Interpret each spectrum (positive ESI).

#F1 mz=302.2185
small peaks [≤ 5 %] at m/z 102.055 110.072 112.087 115.087 144.102 147.113 159.113 [C7H15N2O2+] 189.137 203.139 [C9H19N2O3+ (C4H9N3 lost)] 253.166.
mid-size peaks [5–30 %] at m/z 84.045 [C4H6NO+] 84.081 [C5H10N+] 116.071 [C5H10NO2+] 129.102 [C6H13N2O+] 130.086 [C6H12NO2+] 156.113 [C7H14N3O+] 172.108 [C7H14N3O2+] 213.160 [C11H21N2O2+ (C2H7N3O lost)] 285.192 [C13H25N4O3+ (NH3 lost)].
big peaks [> 30 %] at m/z 86.097 [C5H12N+] 185.165 [C10H21N2O+] 302.218 [C13H28N5O3+ precursor].
Assignment: C13H28N5O3+; most likely C13H27N5O3 as [M+H]+. No structure assigned. Elutes at 122 s.

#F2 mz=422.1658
mid-size peaks [5–30 %] at m/z 85.029 [C4H5O2+] 96.045 [C5H6NO+] 97.029 [C5H5O2+] 98.061 [C5H8NO+] 111.044 [C6H7O2+] 120.081 [C8H10N+] 130.050 [C5H8NO3+] 147.076 155.034 [C7H7O4+] 159.065 [C7H11O4+] 168.065 [C8H10NO3+] 169.050 [C8H9O4+] 230.129.
big peaks [> 30 %] at m/z 84.045 [C4H6NO+] 99.045 [C5H7O2+] 126.055 [C6H8NO2+] 127.039 [C6H7O3+] 138.055 [C7H8NO2+] 144.066 [C6H10NO3+] 186.076 [C8H12NO4+] 187.060 [C8H11O5+] 204.087 [C8H14NO5+].
Assignment: Ion formula C17H28NO11+; adduct and structure open. Elutes at 120 s.

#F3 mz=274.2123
small peaks [≤ 5 %] at m/z 101.108 [C5H13N2+] 118.086 120.081 [C8H10N+] 132.102 [C6H14NO2+] 143.081 146.118 [C7H16NO2+] 171.113 185.128.
mid-size peaks [5–30 %] at m/z 84.045 [C4H6NO+] 115.087 143.118 [C7H15N2O+] 144.066 [C6H10NO3+] 144.102 [C7H14NO2+] 157.097 157.134 [C8H17N2O+] 161.092 [C6H13N2O3+] 161.128 [C7H17N2O2+] 257.186 [C13H25N2O3+ (NH3 lost)] 274.212 [C13H28N3O3+ precursor].
big peaks [> 30 %] at m/z 84.081 [C5H10N+] 86.097 [C5H12N+] 129.102 [C6H13N2O+].
Assignment: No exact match. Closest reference: H-Lys-Leu-OH, CC(C)CC(NC(=O)C(N)CCCCN)C(=O)O ([M+H]+ 260.1969), shifted by +14.0157 (+CH2). Likely C13H27N3O3, observed as [M+H]+. Probably one more CH2 (methylated form or homolog); the site is not known. The formula is firmer than the structure. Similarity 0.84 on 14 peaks. Elutes at 131 s.

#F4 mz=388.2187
mid-size peaks [5–30 %] at m/z 83.061 [C4H7N2+] 101.071 [C4H9N2O+] 132.102 [C6H14NO2+] 143.118 [C7H15N2O+] 147.076 [C5H11N2O3+] 157.134 [C8H17N2O+] 197.129 [C10H17N2O2+] 211.119 [C9H15N4O2+] 212.103 [C9H14N3O3+] 242.150 [C11H20N3O3+] 243.133 [C11H19N2O4+] 257.125 [C10H17N4O4+] 353.184.
big peaks [> 30 %] at m/z 84.045 [C4H6NO+] 84.081 [C5H10N+] 86.097 [C5H12N+] 128.082 [C5H10N3O+] 129.066 [C5H9N2O2+] 129.102 [C6H13N2O+] 239.114 [C10H15N4O3+] 240.098 [C10H14N3O4+] 370.209 [C16H28N5O5+ (H2O lost)].
Assignment: C16H30N5O6+; most likely C16H29N5O6 as [M+H]+. No structure assigned. Elutes at 125 s.

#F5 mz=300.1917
small peaks [≤ 5 %] at m/z 84.081 [C5H10N+] 110.072 129.102 195.123 197.128 [C10H17N2O2+] 239.149.
mid-size peaks [5–30 %] at m/z 86.097 [C5H12N+] 87.045 [C4H7O2+] 116.071 [C5H10NO2+] 130.086 [C6H12NO2+] 157.134 [C8H17N2O+] 169.134 [C9H17N2O+] 177.112 179.118 183.149 [C10H19N2O+] 201.123 [C9H17N2O3+ (C5H9NO lost)] 211.144 [C11H19N2O2+ (C3H7NO2 lost)] 300.191 [C14H26N3O4+ precursor].
big peaks [> 30 %] at m/z 89.060 133.086 187.108 [C8H15N2O3+] 283.175.
Assignment: C14H26N3O4+; most likely C14H25N3O4 as [M+H]+. No structure assigned. Elutes at 133 s.

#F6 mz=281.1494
small peaks [≤ 5 %] at m/z 84.045 84.081 [C5H10N+] 91.055 [C7H7+] 104.053 116.071 121.065 122.071 129.102 [C6H13N2O+] 162.041 165.055 [C9H9O3+] 235.144 264.123.
mid-size peaks [5–30 %] at m/z 86.097 [C5H12N+] 119.049 [C8H7O+] 123.079 182.081 [C9H12NO3+ (C5H9NO lost)] 245.129 [C14H17N2O2+ (2 H2O lost)] 263.139 [C14H19N2O3+ (H2O lost)].
big peaks [> 30 %] at m/z 136.076 [C8H10NO+] 281.150 [C14H21N2O4+ precursor].
Assignment: C14H21N2O4+; most likely C14H20N2O4 as [M+H]+. No structure assigned. Class: Carboxylic acids and derivatives. Elutes at 121 s.

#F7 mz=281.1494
small peaks [≤ 5 %] at m/z 81.045 84.045 91.055 [C7H7+] 104.053 121.065 147.044 162.041 235.144 [C13H19N2O2+ (CH2O2 lost)].
mid-size peaks [5–30 %] at m/z 84.081 [C5H10N+] 86.097 [C5H12N+] 119.049 [C8H7O+] 122.071 129.102 [C6H13N2O+] 165.055 [C9H9O3+] 165.077 245.128 [C14H17N2O2+ (2 H2O lost)] 263.139 [C14H19N2O3+ (H2O lost)].
big peaks [> 30 %] at m/z 123.079 136.076 [C8H10NO+] 182.081 [C9H12NO3+ (C5H9NO lost)] 281.149 [C14H21N2O4+ precursor].
Assignment: C14H21N2O4+; most likely C14H20N2O4 as [M+H]+. No structure assigned. Elutes at 115 s.

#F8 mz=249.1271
small peaks [≤ 5 %] at m/z 84.045 [C4H6NO+] 84.081 [C5H10N+] 116.071 [C5H10NO2+] 118.087 [C5H12NO2+] 127.087 [C6H11N2O+] 129.102 [C6H13N2O+] 150.058 155.118 [C8H15N2O+ (C2H6O2S lost)] 156.077 158.100 [C8H16NS+ (C2H5NO3 lost)] 170.092 184.097 [C9H14NO3+ (CH7NS lost)].
mid-size peaks [5–30 %] at m/z 86.097 [C5H12N+] 110.072 201.123 [C9H17N2O3+ (CH4S lost)] 203.121 [C9H19N2OS+ (CH2O2 lost)] 231.114 231.151.
big peaks [> 30 %] at m/z 104.053 [C4H10NS+] 249.124 [C10H21N2O3S+ precursor].
Assignment: Tentative: met-val (C10H20N2O3S, [M+H]+), CSCCC(N)C(=O)NC(C(=O)O)C(C)C, or a close isomer. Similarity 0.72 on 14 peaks. Elutes at 118 s.

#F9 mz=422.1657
mid-size peaks [5–30 %] at m/z 84.045 [C4H6NO+] 85.029 [C4H5O2+] 96.045 [C5H6NO+] 97.029 [C5H5O2+] 98.061 [C5H8NO+] 111.044 [C6H7O2+] 117.055 [C5H9O3+] 120.081 [C8H10N+] 141.055 [C7H9O3+] 147.076 155.034 [C7H7O4+] 159.065 [C7H11O4+] 168.066 [C8H10NO3+] 169.049 [C8H9O4+].
big peaks [> 30 %] at m/z 99.045 [C5H7O2+] 126.055 [C6H8NO2+] 127.039 [C6H7O3+] 138.055 [C7H8NO2+] 144.066 [C6H10NO3+] 186.076 [C8H12NO4+] 187.060 [C8H11O5+] 204.087 [C8H14NO5+].
Assignment: Ion formula C17H28NO11+; adduct and structure open. Class: Organooxygen compounds. Elutes at 126 s.

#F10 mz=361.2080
mid-size peaks [5–30 %] at m/z 84.045 [C4H6NO+] 84.081 [C5H10N+] 104.071 [C4H10NO2+] 120.066 [C4H10NO3+] 129.102 [C6H13N2O+] 131.081 143.118 [C7H15N2O+] 144.066 [C6H10NO3+] 157.134 [C8H17N2O+] 159.077 [C6H11N2O3+] 161.092 [C6H13N2O3+] 171.113 [C8H15N2O2+] 173.092 [C7H13N2O3+] 173.128 [C8H17N2O2+] 177.087 [C6H13N2O4+] 185.165 [C10H21N2O+] 186.168 187.144 [C9H19N2O2+] 191.103 [C7H15N2O4+] 203.139 [C9H19N2O3+] 343.197 [C15H27N4O5+ (H2O lost)].
big peaks [> 30 %] at m/z 86.097 [C5H12N+].
Assignment: C15H29N4O6+; most likely C15H28N4O6 as [M+H]+. No structure assigned. Elutes at 128 s.

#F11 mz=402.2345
mid-size peaks [5–30 %] at m/z 83.061 [C4H7N2+] 101.071 [C4H9N2O+] 129.066 [C5H9N2O2+] 143.118 [C7H15N2O+] 157.134 [C8H17N2O+] 171.113 [C8H15N2O2+] 200.103 [C8H14N3O3+] 201.087 [C8H13N2O4+] 214.119 [C9H16N3O3+] 214.155 [C10H20N3O2+] 218.113 [C8H16N3O4+] 224.139 [C11H18N3O2+] 242.150 [C11H20N3O3+] 384.224 [C17H30N5O5+ (H2O lost)].
big peaks [> 30 %] at m/z 84.045 [C4H6NO+] 84.081 [C5H10N+] 86.097 [C5H12N+] 129.102 [C6H13N2O+] 144.066 [C6H10NO3+] 161.092 [C6H13N2O3+] 196.144 [C10H18N3O+] 197.128 [C10H17N2O2+].
Assignment: C17H32N5O6+; most likely C17H31N5O6 as [M+H]+. No structure assigned. Class: Polypeptides. Elutes at 137 s.

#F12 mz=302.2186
small peaks [≤ 5 %] at m/z 84.045 [C4H6NO+] 102.055 112.087 115.087 [C5H11N2O+] 144.102 147.113 187.108 189.137 243.170 253.166 [C12H21N4O2+ (CH7NO lost)].
mid-size peaks [5–30 %] at m/z 84.081 [C5H10N+] 116.071 [C5H10NO2+] 129.102 [C6H13N2O+] 130.086 [C6H12NO2+] 156.113 [C7H14N3O+] 159.113 [C7H15N2O2+] 185.165 [C10H21N2O+] 213.160 [C11H21N2O2+ (C2H7N3O lost)] 285.192 [C13H25N4O3+ (NH3 lost)].
big peaks [> 30 %] at m/z 86.097 [C5H12N+] 172.108 [C7H14N3O2+] 302.219 [C13H28N5O3+ precursor].
Assignment: C13H28N5O3+; most likely C13H27N5O3 as [M+H]+. No structure assigned. Elutes at 114 s.

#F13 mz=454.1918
small peaks [≤ 5 %] at m/z 85.029 [C4H5O2+] 97.029 108.045 117.055 141.055 169.049 [C8H9O4+].
mid-size peaks [5–30 %] at m/z 84.045 [C4H6NO+] 96.045 [C5H6NO+] 98.060 [C5H8NO+] 99.044 [C5H7O2+] 111.044 [C6H7O2+] 155.034 [C7H7O4+] 159.065 [C7H11O4+] 168.065 [C8H10NO3+] 236.113 [C9H18NO6+].
big peaks [> 30 %] at m/z 126.055 [C6H8NO2+] 127.039 [C6H7O3+] 138.055 [C7H8NO2+] 144.065 [C6H10NO3+] 186.076 [C8H12NO4+] 187.060 [C8H11O5+] 204.086 [C8H14NO5+].
Assignment: Ion formula C18H32NO12+; adduct and structure open. Elutes at 129 s.

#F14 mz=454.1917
small peaks [≤ 5 %] at m/z 85.029 97.029 [C5H5O2+] 108.045 117.055 141.055 169.049 [C8H9O4+].
mid-size peaks [5–30 %] at m/z 84.045 [C4H6NO+] 96.045 [C5H6NO+] 98.060 [C5H8NO+] 99.044 [C5H7O2+] 111.044 [C6H7O2+] 155.034 [C7H7O4+] 159.065 [C7H11O4+] 168.065 [C8H10NO3+] 236.113 [C9H18NO6+].
big peaks [> 30 %] at m/z 126.055 [C6H8NO2+] 127.039 [C6H7O3+] 138.055 [C7H8NO2+] 144.065 [C6H10NO3+] 186.076 [C8H12NO4+] 187.060 [C8H11O5+] 204.086 [C8H14NO5+].
Assignment: Ion formula C18H32NO12+; adduct and structure open. Elutes at 135 s.

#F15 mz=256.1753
small peaks [≤ 5 %] at m/z 86.097 110.072 195.123 [C8H19O5+ (piece *OCCOCCOCCOCCO)].
mid-size peaks [5–30 %] at m/z 151.096 [C6H15O4+ (piece *OCCOCCOCCO)] 177.112 [C8H17O4+ (piece *CCOCCOCCOCCO)].
big peaks [> 30 %] at m/z 89.060 [C4H9O2+ (piece *CCOCCO)] 133.086 239.149 [C10H23O6+ (NH3 lost)].
Assignment: pentaethylene glycol, OCCOCCOCCOCCOCCO; C10H22O6, [M+NH4]+. No standard was run. Elutes at 121 s.
Structure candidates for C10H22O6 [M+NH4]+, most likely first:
pentaethylene glycol, OCCOCCOCCOCCOCCO, p=0.91
none of these, p=0.09

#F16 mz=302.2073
small peaks [≤ 5 %] at m/z 84.045 116.071 189.122 285.192.
mid-size peaks [5–30 %] at m/z 84.081 [C5H10N+] 129.102 [C6H13N2O+] 130.086 [C6H12NO2+] 156.113 [C7H14N3O+] 172.108 [C7H14N3O2+] 203.139 [C9H19N2O3+ (C5H9NO lost)] 213.160 [C11H21N2O2+ (C3H7NO2 lost)].
big peaks [> 30 %] at m/z 86.097 [C5H12N+] 185.165 [C10H21N2O+].
Assignment: C14H28N3O4+; most likely C14H27N3O4 as [M+H]+. No structure assigned. Elutes at 128 s.

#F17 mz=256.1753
small peaks [≤ 5 %] at m/z 86.097 110.072 195.123 [C8H19O5+ (piece *OCCOCCOCCOCCO)].
mid-size peaks [5–30 %] at m/z 151.096 [C6H15O4+ (piece *OCCOCCOCCO)] 177.112 [C8H17O4+ (piece *CCOCCOCCOCCO)].
big peaks [> 30 %] at m/z 89.060 [C4H9O2+ (piece *CCOCCO)] 133.086 239.149 [C10H23O6+ (NH3 lost)].
Assignment: pentaethylene glycol, OCCOCCOCCOCCOCCO; C10H22O6, [M+NH4]+. No standard was run. Class: Organooxygen compounds. Elutes at 133 s.
Structure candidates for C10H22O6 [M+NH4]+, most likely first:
pentaethylene glycol, OCCOCCOCCOCCOCCO, p=0.91
none of these, p=0.09

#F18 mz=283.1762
small peaks [≤ 5 %] at m/z 83.061 [C4H7N2+] 84.081 [C5H10N+] 86.097 [C5H12N+] 93.045 [C5H5N2+] 120.081 [C8H10N+] 129.102 136.076 [C8H10NO+] 138.066 [C6H8N3O+] 146.117 162.055 170.092 [C7H12N3O2+] 178.134 [C10H16N3+] 265.167 [C13H21N4O2+ (H2O lost)].
mid-size peaks [5–30 %] at m/z 89.060 133.086 223.155 [C11H19N4O+ (C2H4O2 lost)] 251.150 [C12H19N4O2+ (CH4O lost)] 283.176 [C13H23N4O3+ precursor].
big peaks [> 30 %] at m/z 110.072 [C5H8N3+].
Assignment: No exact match. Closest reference: Histidinyl-Isoleucine, CCC(C)C(NC(=O)C(N)Cc1c[nH]cn1)C(=O)O ([M+H]+ 269.1608), shifted by +14.0157 (+CH2). Likely C13H22N4O3, observed as [M+H]+. Likely change: one more CH2 (methylated form or homolog). The formula is firmer than the structure. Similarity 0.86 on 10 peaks. Elutes at 127 s.

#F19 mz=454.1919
small peaks [≤ 5 %] at m/z 85.029 [C4H5O2+] 97.029 108.045 117.055 141.055 169.049 [C8H9O4+].
mid-size peaks [5–30 %] at m/z 84.045 [C4H6NO+] 96.045 [C5H6NO+] 98.061 [C5H8NO+] 99.044 [C5H7O2+] 111.044 [C6H7O2+] 155.034 [C7H7O4+] 159.065 [C7H11O4+] 168.066 [C8H10NO3+] 236.113 [C9H18NO6+].
big peaks [> 30 %] at m/z 126.055 [C6H8NO2+] 127.039 [C6H7O3+] 138.055 [C7H8NO2+] 144.066 [C6H10NO3+] 186.076 [C8H12NO4+] 187.060 [C8H11O5+] 204.087 [C8H14NO5+].
Assignment: Ion formula C18H32NO12+; adduct and structure open. Elutes at 123 s.

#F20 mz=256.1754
small peaks [≤ 5 %] at m/z 86.097 110.072 195.123 [C8H19O5+ (piece *OCCOCCOCCOCCO)].
mid-size peaks [5–30 %] at m/z 151.097 [C6H15O4+ (piece *OCCOCCOCCO)] 177.112 [C8H17O4+ (piece *CCOCCOCCOCCO)].
big peaks [> 30 %] at m/z 89.060 [C4H9O2+ (piece *CCOCCO)] 133.086 239.149 [C10H23O6+ (NH3 lost)].
Assignment: pentaethylene glycol, OCCOCCOCCOCCOCCO; C10H22O6, [M+NH4]+. No standard was run. Class: Organooxygen compounds. Elutes at 115 s.
Structure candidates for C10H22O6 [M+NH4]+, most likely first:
pentaethylene glycol, OCCOCCOCCOCCOCCO, p=0.91
none of these, p=0.09

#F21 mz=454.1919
small peaks [≤ 5 %] at m/z 85.029 97.029 108.045 117.055 141.055 169.049 [C8H9O4+].
mid-size peaks [5–30 %] at m/z 84.045 [C4H6NO+] 96.045 [C5H6NO+] 98.061 [C5H8NO+] 99.045 [C5H7O2+] 111.044 [C6H7O2+] 155.034 [C7H7O4+] 159.065 [C7H11O4+] 168.066 [C8H10NO3+] 236.113 [C9H18NO6+].
big peaks [> 30 %] at m/z 126.055 [C6H8NO2+] 127.039 [C6H7O3+] 138.055 [C7H8NO2+] 144.066 [C6H10NO3+] 186.076 [C8H12NO4+] 187.060 [C8H11O5+] 204.087 [C8H14NO5+].
Assignment: Ion formula C18H32NO12+; adduct and structure open. Elutes at 117 s.

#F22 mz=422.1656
small peaks [≤ 5 %] at m/z 108.045 [C6H6NO+] 109.029.
mid-size peaks [5–30 %] at m/z 84.045 [C4H6NO+] 85.029 [C4H5O2+] 96.045 [C5H6NO+] 97.029 [C5H5O2+] 98.060 [C5H8NO+] 99.044 [C5H7O2+] 111.044 [C6H7O2+] 117.055 [C5H9O3+] 141.055 [C7H9O3+] 155.034 [C7H7O4+] 159.065 [C7H11O4+] 168.065 [C8H10NO3+] 169.049 [C8H9O4+] 204.086 [C8H14NO5+].
big peaks [> 30 %] at m/z 126.055 [C6H8NO2+] 127.039 [C6H7O3+] 138.055 [C7H8NO2+] 144.065 [C6H10NO3+] 186.076 [C8H12NO4+] 187.060 [C8H11O5+].
Assignment: Ion formula C17H28NO11+; adduct and structure open. Class: Organooxygen compounds. Elutes at 132 s.

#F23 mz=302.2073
small peaks [≤ 5 %] at m/z 84.045 [C4H6NO+] 115.087 [C5H11N2O+] 116.071 130.086 [C6H12NO2+] 140.082 [C6H10N3O+] 146.118 [C7H16NO2+] 156.113 189.123 [C8H17N2O3+] 199.181 [C11H23N2O+] 268.165.
mid-size peaks [5–30 %] at m/z 84.081 [C5H10N+] 112.087 [C5H10N3+] 129.102 [C6H13N2O+] 157.108 172.108 [C7H14N3O2+] 203.139 [C9H19N2O3+ (C5H9NO lost)] 213.160 [C11H21N2O2+ (C3H7NO2 lost)] 242.186 [C12H24N3O2+ (C2H4O2 lost)] 243.170 [C12H23N2O3+ (C2H5NO lost)] 285.192.
big peaks [> 30 %] at m/z 86.097 [C5H12N+] 185.165 [C10H21N2O+].
Assignment: C14H28N3O4+; most likely C14H27N3O4 as [M+H]+. No structure assigned. Elutes at 139 s.

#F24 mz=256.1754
small peaks [≤ 5 %] at m/z 86.097 107.071 110.072 195.123 [C8H19O5+ (piece *OCCOCCOCCOCCO)].
mid-size peaks [5–30 %] at m/z 151.096 [C6H15O4+ (piece *OCCOCCOCCO)] 177.112 [C8H17O4+ (piece *CCOCCOCCOCCO)].
big peaks [> 30 %] at m/z 89.060 [C4H9O2+ (piece *CCOCCO)] 133.086 239.149 [C10H23O6+ (NH3 lost)].
Assignment: pentaethylene glycol, OCCOCCOCCOCCOCCO; C10H22O6, [M+NH4]+. No standard was run. Class: Organooxygen compounds. Elutes at 127 s.
Structure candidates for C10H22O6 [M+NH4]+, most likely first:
pentaethylene glycol, OCCOCCOCCOCCOCCO, p=0.91
none of these, p=0.09

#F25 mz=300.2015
small peaks [≤ 5 %] at m/z 84.081 129.102 179.118 185.128 195.124 197.128 239.149 256.100.
mid-size peaks [5–30 %] at m/z 87.045 [C4H7O2+] 116.071 130.086 157.134 169.134 177.112 183.149 201.123 211.144.
big peaks [> 30 %] at m/z 86.097 89.060 [C4H9O2+] 133.086 187.108 283.175 [C12H27O7+ (NH3 lost)].
Assignment: Ion formula C12H30NO7+; adduct and structure open. Elutes at 132 s.

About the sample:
Source given for the study: environmental samples
MS platform: Q Exactive
Material: seawater dissolved organic matter
Extract: PPL solid-phase extraction
Method: positive mode
Project: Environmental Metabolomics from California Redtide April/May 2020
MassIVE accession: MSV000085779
